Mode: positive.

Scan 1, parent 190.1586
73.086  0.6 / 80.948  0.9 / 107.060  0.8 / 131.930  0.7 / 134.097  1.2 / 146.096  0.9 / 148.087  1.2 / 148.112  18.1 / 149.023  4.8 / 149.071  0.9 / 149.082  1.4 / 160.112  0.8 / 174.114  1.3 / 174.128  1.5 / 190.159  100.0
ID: The ion is C13H20N+. Eluted at 9.1 min.
Assigned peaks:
  190.159 = precursor
  174.128 = C12H16N+ loss of CH4
  160.112 = C11H14N+ loss of C2H6
  148.112 = C10H14N+ loss of C3H6
  146.096 = C10H12N+ loss of C3H8
  134.097 = C9H12N+ loss of C4H8
Structure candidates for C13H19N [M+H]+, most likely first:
  3,3-dimethyl-6-propan-2-yl-1,2-dihydroindole, CC(C)c1ccc2c(c1)NCC2(C)C 0.04
  2-methyl-8-propan-2-yl-1,2,3,4-tetrahydroquinoline, CC1CCc2cccc(C(C)C)c2N1 0.04
  3,3-dimethyl-7-propan-2-yl-1,2-dihydroindole, CC(C)c1cccc2c1NCC2(C)C 0.04
  other 0.88

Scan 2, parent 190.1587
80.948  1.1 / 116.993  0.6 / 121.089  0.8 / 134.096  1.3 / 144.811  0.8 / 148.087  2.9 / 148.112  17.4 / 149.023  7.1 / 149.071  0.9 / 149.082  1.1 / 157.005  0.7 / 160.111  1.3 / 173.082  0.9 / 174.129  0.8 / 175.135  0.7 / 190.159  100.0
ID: The ion is C13H20N+. Eluted at 8.9 min.
Assigned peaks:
  190.159 = precursor
  160.111 = C11H14N+ loss of C2H6
  148.112 = C10H14N+ loss of C3H6
  134.096 = C9H12N+ loss of C4H8
Structure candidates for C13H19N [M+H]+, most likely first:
  3,3-dimethyl-6-propan-2-yl-1,2-dihydroindole, CC(C)c1ccc2c(c1)NCC2(C)C 0.04
  2-methyl-8-propan-2-yl-1,2,3,4-tetrahydroquinoline, CC1CCc2cccc(C(C)C)c2N1 0.04
  3,3-dimethyl-7-propan-2-yl-1,2-dihydroindole, CC(C)c1cccc2c1NCC2(C)C 0.04
  other 0.88

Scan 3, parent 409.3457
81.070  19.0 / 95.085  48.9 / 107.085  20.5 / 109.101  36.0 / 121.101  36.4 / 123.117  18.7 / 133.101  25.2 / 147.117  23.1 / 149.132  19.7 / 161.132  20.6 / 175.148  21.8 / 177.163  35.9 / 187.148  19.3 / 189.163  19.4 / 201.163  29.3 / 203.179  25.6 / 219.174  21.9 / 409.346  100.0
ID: The ion is C29H45O+. Eluted at 7.0 min.
Assigned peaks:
  409.346 = precursor
  219.174 = C15H23O+
  203.179 = C15H23+
  201.163 = C15H21+
  189.163 = C14H21+
  187.148 = C14H19+
  177.163 = C13H21+
  175.148 = C13H19+
  161.132 = C12H17+
  149.132 = C11H17+
  147.117 = C11H15+
  133.101 = C10H13+
  123.117 = C9H15+
  121.101 = C9H13+
  109.101 = C8H13+
  107.085 = C8H11+
  95.085 = C7H11+
  81.070 = C6H9+

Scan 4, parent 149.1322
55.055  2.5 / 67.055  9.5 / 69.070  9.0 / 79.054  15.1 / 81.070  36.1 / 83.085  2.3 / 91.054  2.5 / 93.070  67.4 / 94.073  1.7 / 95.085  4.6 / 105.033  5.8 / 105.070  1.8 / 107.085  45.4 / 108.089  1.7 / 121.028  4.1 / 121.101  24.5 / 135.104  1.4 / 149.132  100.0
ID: The ion is C11H17+. Eluted at 6.6 min.
Assigned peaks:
  149.132 = precursor
  121.101 = C9H13+ loss of C2H4
  107.085 = C8H11+ loss of C3H6
  95.085 = C7H11+ loss of C4H6
  93.070 = C7H9+ loss of C4H8
  81.070 = C6H9+ loss of C5H8
  79.054 = C6H7+ loss of C5H10
  69.070 = C5H9+ loss of C6H8
  67.055 = C5H7+ loss of C6H10

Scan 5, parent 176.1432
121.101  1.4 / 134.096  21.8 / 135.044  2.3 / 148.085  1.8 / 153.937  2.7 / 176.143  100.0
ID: The ion is C12H18N+. Eluted at 8.3 min.
Assigned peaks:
  176.143 = precursor
  134.096 = C9H12N+ loss of C3H6
  121.101 = C9H13+ loss of C3H5N

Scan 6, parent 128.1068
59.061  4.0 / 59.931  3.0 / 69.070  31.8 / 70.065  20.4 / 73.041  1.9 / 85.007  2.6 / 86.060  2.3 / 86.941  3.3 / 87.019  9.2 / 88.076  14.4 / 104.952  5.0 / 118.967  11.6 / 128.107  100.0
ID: The ion is C7H14NO+. Eluted at 9.0 min.
Assigned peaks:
  128.107 = precursor
  88.076 = C4H10NO+ loss of C3H4
  86.060 = C4H8NO+ loss of C3H6
  70.065 = C4H8N+ loss of C3H6O
  69.070 = C5H9+ loss of C2H5NO
Structure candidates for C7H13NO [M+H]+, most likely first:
  1-acetylpiperidine, CC(=O)N1CCCCC1 0.13
  other 0.87

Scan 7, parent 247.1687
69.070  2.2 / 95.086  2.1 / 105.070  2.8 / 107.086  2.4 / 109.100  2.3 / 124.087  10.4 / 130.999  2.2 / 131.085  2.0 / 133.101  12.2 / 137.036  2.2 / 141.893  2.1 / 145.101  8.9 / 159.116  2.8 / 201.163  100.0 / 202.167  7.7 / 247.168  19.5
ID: Likely formula C16H22O2 ([M+H]+, ion C16H23O2+). Eluted at 7.7 min.
Assigned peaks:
  247.168 = precursor
  201.163 = C15H21+ loss of CH2O2
  145.101 = C11H13+
  133.101 = C10H13+
Structure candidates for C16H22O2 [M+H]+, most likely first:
  2-[4-[(1R,2R)-2-methylcyclohexyl]phenyl]propanoic acid, CC(C(=O)O)c1ccc(C2CCCCC2C)cc1 0.12
  other 0.88

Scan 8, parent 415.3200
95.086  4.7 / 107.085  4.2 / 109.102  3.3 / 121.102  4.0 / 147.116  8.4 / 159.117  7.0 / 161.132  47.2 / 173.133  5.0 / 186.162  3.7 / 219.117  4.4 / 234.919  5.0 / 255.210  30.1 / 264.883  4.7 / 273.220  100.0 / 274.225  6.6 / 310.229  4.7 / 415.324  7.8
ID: The ion is C27H43O3+. Eluted at 6.7 min.
Assigned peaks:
  415.324 = precursor
  273.220 = C19H29O+
  255.210 = C19H27+
  219.117 = C17H15+
  173.133 = C13H17+
  161.132 = C12H17+
  159.117 = C12H15+
  147.116 = C11H15+
  107.085 = C8H11+
  95.086 = C7H11+

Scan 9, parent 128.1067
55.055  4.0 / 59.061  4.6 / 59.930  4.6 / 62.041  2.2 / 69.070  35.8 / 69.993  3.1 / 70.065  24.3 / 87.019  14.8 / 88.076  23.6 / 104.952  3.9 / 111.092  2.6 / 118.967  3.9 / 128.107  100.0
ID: The ion is C7H14NO+. Eluted at 9.2 min.
Assigned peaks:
  128.107 = precursor
  88.076 = C4H10NO+ loss of C3H4
  70.065 = C4H8N+ loss of C3H6O
  69.070 = C5H9+ loss of C2H5NO
  55.055 = C4H7+ loss of C3H7NO
Structure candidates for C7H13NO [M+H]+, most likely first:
  1-acetylpiperidine, CC(=O)N1CCCCC1 0.13
  other 0.87

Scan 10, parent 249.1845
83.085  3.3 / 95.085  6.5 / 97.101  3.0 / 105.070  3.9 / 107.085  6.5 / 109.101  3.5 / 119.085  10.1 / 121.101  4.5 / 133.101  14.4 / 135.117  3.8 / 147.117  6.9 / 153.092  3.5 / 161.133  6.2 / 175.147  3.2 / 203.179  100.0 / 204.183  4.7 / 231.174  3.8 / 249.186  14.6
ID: Likely formula C16H24O2 ([M+H]+, ion C16H25O2+). Eluted at 7.5 min.
Assigned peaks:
  249.186 = precursor
  203.179 = C15H23+ loss of CH2O2
  161.133 = C12H17+ loss of C4H8O2
  147.117 = C11H15+
  133.101 = C10H13+
  121.101 = C9H13+
  119.085 = C9H11+
  107.085 = C8H11+
  95.085 = C7H11+

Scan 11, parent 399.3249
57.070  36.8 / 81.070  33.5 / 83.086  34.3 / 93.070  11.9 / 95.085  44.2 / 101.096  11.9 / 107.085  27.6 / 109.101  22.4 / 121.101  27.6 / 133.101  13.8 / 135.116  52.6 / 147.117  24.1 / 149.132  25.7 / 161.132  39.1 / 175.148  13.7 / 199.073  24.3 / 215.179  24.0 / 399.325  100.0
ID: The ion is C27H43O2+. Likely class: Steroids and steroid derivatives. Eluted at 6.6 min.
Assigned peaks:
  399.325 = precursor
  215.179 = C16H23+
  175.148 = C13H19+
  161.132 = C12H17+
  149.132 = C11H17+
  147.117 = C11H15+
  135.116 = C10H15+
  133.101 = C10H13+
  121.101 = C9H13+
  109.101 = C8H13+
  107.085 = C8H11+
  101.096 = C6H13O+
  95.085 = C7H11+
  93.070 = C7H9+
  83.086 = C6H11+
  81.070 = C6H9+
  57.070 = C4H9+

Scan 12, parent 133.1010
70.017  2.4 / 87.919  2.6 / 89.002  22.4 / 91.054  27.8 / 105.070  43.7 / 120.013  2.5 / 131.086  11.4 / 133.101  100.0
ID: The ion is C10H13+. Eluted at 7.7 min.
Assigned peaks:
  133.101 = precursor
  105.070 = C8H9+ loss of C2H4
  91.054 = C7H7+ loss of C3H6

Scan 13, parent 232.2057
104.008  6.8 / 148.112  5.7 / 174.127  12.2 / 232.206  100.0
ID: The ion is C16H26N+. Eluted at 8.8 min.
Assigned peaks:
  232.206 = precursor
  174.127 = C12H16N+ loss of C4H10
  148.112 = C10H14N+ loss of C6H12

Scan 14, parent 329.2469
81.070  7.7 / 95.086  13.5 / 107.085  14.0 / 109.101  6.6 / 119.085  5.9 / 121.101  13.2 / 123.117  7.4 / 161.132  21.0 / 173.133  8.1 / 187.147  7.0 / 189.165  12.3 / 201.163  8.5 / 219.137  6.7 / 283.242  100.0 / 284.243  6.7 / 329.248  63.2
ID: The ion is C22H33O2+. Eluted at 7.5 min.
Assigned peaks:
  329.248 = precursor
  283.242 = C21H31+ loss of CH2O2
  201.163 = C15H21+
  187.147 = C14H19+
  173.133 = C13H17+
  161.132 = C12H17+
  123.117 = C9H15+
  121.101 = C9H13+
  119.085 = C9H11+
  109.101 = C8H13+
  107.085 = C8H11+
  95.086 = C7H11+
  81.070 = C6H9+

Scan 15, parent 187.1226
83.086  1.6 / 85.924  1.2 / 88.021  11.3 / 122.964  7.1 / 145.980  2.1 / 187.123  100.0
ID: Not annotated. Eluted at 8.7 min.

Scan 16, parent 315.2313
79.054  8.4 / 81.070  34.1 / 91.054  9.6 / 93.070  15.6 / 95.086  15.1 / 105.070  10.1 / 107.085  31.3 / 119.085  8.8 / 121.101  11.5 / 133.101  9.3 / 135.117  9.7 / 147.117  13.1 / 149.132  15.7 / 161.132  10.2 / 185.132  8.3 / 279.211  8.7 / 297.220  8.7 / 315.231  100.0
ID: The ion is C21H31O2+. Likely class: Steroids and steroid derivatives. Eluted at 6.5 min.
Assigned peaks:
  315.231 = precursor
  297.220 = C21H29O+ loss of H2O
  279.211 = C21H27+ loss of 2 H2O
  185.132 = C14H17+
  161.132 = C12H17+
  149.132 = C11H17+
  147.117 = C11H15+
  135.117 = C10H15+
  133.101 = C10H13+
  121.101 = C9H13+
  119.085 = C9H11+
  107.085 = C8H11+
  105.070 = C8H9+
  95.086 = C7H11+
  93.070 = C7H9+
  91.054 = C7H7+
  81.070 = C6H9+
  79.054 = C6H7+

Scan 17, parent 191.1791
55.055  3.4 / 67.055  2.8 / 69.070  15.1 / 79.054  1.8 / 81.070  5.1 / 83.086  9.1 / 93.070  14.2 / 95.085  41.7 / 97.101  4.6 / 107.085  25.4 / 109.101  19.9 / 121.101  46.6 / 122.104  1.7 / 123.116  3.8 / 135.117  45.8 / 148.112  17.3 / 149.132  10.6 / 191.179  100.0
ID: The ion is C14H23+. Eluted at 7.6 min.
Assigned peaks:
  191.179 = precursor
  149.132 = C11H17+ loss of C3H6
  135.117 = C10H15+ loss of C4H8
  123.116 = C9H15+ loss of C5H8
  121.101 = C9H13+ loss of C5H10
  109.101 = C8H13+ loss of C6H10
  107.085 = C8H11+ loss of C6H12
  97.101 = C7H13+ loss of C7H10
  95.085 = C7H11+ loss of C7H12
  93.070 = C7H9+ loss of C7H14
  83.086 = C6H11+
  81.070 = C6H9+
  69.070 = C5H9+
  67.055 = C5H7+
  55.055 = C4H7+

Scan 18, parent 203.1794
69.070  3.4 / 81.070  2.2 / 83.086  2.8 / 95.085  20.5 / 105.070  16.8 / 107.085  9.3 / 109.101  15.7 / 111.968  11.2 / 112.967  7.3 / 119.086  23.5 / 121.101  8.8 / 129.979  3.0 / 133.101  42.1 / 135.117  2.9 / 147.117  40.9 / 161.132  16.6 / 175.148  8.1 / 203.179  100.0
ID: The ion is C15H23+. Eluted at 7.5 min.
Assigned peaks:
  203.179 = precursor
  175.148 = C13H19+ loss of C2H4
  161.132 = C12H17+ loss of C3H6
  147.117 = C11H15+ loss of C4H8
  135.117 = C10H15+ loss of C5H8
  133.101 = C10H13+ loss of C5H10
  121.101 = C9H13+ loss of C6H10
  119.086 = C9H11+ loss of C6H12
  109.101 = C8H13+ loss of C7H10
  107.085 = C8H11+ loss of C7H12
  105.070 = C8H9+ loss of C7H14
  95.085 = C7H11+
  83.086 = C6H11+
  81.070 = C6H9+
  69.070 = C5H9+

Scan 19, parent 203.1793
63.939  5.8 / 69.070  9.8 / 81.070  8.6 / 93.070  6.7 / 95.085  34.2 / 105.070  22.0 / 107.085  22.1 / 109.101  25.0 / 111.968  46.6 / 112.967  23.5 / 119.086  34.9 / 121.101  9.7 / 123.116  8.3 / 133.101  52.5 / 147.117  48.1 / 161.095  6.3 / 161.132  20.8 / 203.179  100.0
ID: The ion is C15H23+. Eluted at 8.0 min.
Assigned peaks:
  203.179 = precursor
  161.132 = C12H17+ loss of C3H6
  147.117 = C11H15+ loss of C4H8
  133.101 = C10H13+ loss of C5H10
  123.116 = C9H15+ loss of C6H8
  121.101 = C9H13+ loss of C6H10
  119.086 = C9H11+ loss of C6H12
  109.101 = C8H13+ loss of C7H10
  107.085 = C8H11+ loss of C7H12
  105.070 = C8H9+ loss of C7H14
  95.085 = C7H11+
  93.070 = C7H9+
  81.070 = C6H9+
  69.070 = C5H9+

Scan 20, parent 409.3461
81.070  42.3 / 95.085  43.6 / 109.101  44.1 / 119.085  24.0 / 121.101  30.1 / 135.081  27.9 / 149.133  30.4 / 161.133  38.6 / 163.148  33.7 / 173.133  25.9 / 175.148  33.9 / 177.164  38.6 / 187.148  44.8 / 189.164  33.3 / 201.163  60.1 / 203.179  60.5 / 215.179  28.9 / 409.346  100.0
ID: The ion is C29H45O+. Eluted at 8.0 min.
Assigned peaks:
  409.346 = precursor
  215.179 = C16H23+
  203.179 = C15H23+
  201.163 = C15H21+
  189.164 = C14H21+
  187.148 = C14H19+
  177.164 = C13H21+
  175.148 = C13H19+
  173.133 = C13H17+
  163.148 = C12H19+
  161.133 = C12H17+
  149.133 = C11H17+
  135.081 = C9H11O+
  121.101 = C9H13+
  119.085 = C9H11+
  109.101 = C8H13+
  95.085 = C7H11+
  81.070 = C6H9+

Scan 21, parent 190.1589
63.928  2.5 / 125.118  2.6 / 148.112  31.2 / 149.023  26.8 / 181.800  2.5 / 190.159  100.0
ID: The ion is C13H20N+. Eluted at 8.0 min.
Assigned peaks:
  190.159 = precursor
  148.112 = C10H14N+ loss of C3H6

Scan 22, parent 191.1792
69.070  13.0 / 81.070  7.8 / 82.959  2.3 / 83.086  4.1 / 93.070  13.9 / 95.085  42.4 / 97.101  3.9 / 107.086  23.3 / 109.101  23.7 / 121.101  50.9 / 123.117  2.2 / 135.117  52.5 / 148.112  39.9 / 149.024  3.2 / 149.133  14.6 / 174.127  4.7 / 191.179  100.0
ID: The ion is C14H23+. Eluted at 7.5 min.
Assigned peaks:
  191.179 = precursor
  149.133 = C11H17+ loss of C3H6
  135.117 = C10H15+ loss of C4H8
  123.117 = C9H15+ loss of C5H8
  121.101 = C9H13+ loss of C5H10
  109.101 = C8H13+ loss of C6H10
  107.086 = C8H11+ loss of C6H12
  97.101 = C7H13+ loss of C7H10
  95.085 = C7H11+ loss of C7H12
  93.070 = C7H9+ loss of C7H14
  83.086 = C6H11+
  81.070 = C6H9+
  69.070 = C5H9+

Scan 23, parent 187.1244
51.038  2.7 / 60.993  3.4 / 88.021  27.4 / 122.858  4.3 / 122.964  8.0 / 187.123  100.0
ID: No annotation. Eluted at 7.7 min.

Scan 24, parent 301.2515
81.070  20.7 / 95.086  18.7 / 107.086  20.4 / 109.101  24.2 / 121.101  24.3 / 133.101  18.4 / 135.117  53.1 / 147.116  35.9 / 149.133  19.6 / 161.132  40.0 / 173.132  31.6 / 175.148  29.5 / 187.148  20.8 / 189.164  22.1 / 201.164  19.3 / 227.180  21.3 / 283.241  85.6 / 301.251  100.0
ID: The ion is C21H33O+. Likely class: Steroids and steroid derivatives. Eluted at 6.6 min.
Assigned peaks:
  301.251 = precursor
  283.241 = C21H31+ loss of H2O
  201.164 = C15H21+
  189.164 = C14H21+
  187.148 = C14H19+
  175.148 = C13H19+
  173.132 = C13H17+
  161.132 = C12H17+
  149.133 = C11H17+
  147.116 = C11H15+
  135.117 = C10H15+
  133.101 = C10H13+
  121.101 = C9H13+
  109.101 = C8H13+
  107.086 = C8H11+
  95.086 = C7H11+
  81.070 = C6H9+

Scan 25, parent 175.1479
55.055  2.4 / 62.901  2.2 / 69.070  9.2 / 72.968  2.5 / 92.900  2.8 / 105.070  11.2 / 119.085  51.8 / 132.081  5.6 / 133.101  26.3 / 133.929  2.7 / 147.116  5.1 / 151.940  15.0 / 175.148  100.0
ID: The ion is C13H19+. Eluted at 8.0 min.
Assigned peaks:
  175.148 = precursor
  147.116 = C11H15+ loss of C2H4
  133.101 = C10H13+ loss of C3H6
  119.085 = C9H11+ loss of C4H8
  105.070 = C8H9+ loss of C5H10
  69.070 = C5H9+
  55.055 = C4H7+

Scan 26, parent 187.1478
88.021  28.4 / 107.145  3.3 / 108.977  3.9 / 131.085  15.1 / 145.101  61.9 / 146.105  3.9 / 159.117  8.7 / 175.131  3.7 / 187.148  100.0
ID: The ion is C14H19+. Eluted at 6.5 min.
Assigned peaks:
  187.148 = precursor
  159.117 = C12H15+ loss of C2H4
  145.101 = C11H13+ loss of C3H6
  131.085 = C10H11+ loss of C4H8

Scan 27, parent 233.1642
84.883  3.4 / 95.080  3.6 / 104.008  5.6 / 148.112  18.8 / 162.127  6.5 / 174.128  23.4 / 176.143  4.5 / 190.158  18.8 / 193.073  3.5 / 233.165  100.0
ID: The ion is C14H21N2O+. Eluted at 9.3 min.
Assigned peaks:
  233.165 = precursor
  190.158 = C13H20N+ loss of HNCO
  176.143 = C12H18N+ loss of C2H3NO
  174.128 = C12H16N+ loss of C2H5NO
  162.127 = C11H16N+ loss of C3H5NO
  148.112 = C10H14N+ loss of C4H7NO

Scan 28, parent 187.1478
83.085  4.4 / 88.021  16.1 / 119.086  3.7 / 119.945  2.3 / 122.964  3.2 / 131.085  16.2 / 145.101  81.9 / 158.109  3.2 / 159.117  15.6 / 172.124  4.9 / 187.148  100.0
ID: The ion is C14H19+. Eluted at 7.0 min.
Assigned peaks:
  187.148 = precursor
  159.117 = C12H15+ loss of C2H4
  145.101 = C11H13+ loss of C3H6
  131.085 = C10H11+ loss of C4H8
  119.086 = C9H11+ loss of C5H8
  83.085 = C6H11+

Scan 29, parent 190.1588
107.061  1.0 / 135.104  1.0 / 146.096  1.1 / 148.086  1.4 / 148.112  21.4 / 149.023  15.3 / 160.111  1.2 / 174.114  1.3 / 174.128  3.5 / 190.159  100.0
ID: The ion is C13H20N+. Eluted at 8.7 min.
Assigned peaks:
  190.159 = precursor
  174.128 = C12H16N+ loss of CH4
  160.111 = C11H14N+ loss of C2H6
  148.112 = C10H14N+ loss of C3H6
  146.096 = C10H12N+ loss of C3H8

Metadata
Species: Rattus
MS platform: Q Exactive
Preparation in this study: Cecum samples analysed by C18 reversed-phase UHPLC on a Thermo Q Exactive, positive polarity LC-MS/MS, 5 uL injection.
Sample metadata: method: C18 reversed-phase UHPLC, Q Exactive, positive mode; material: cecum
Project: SEED - Rat Cecum
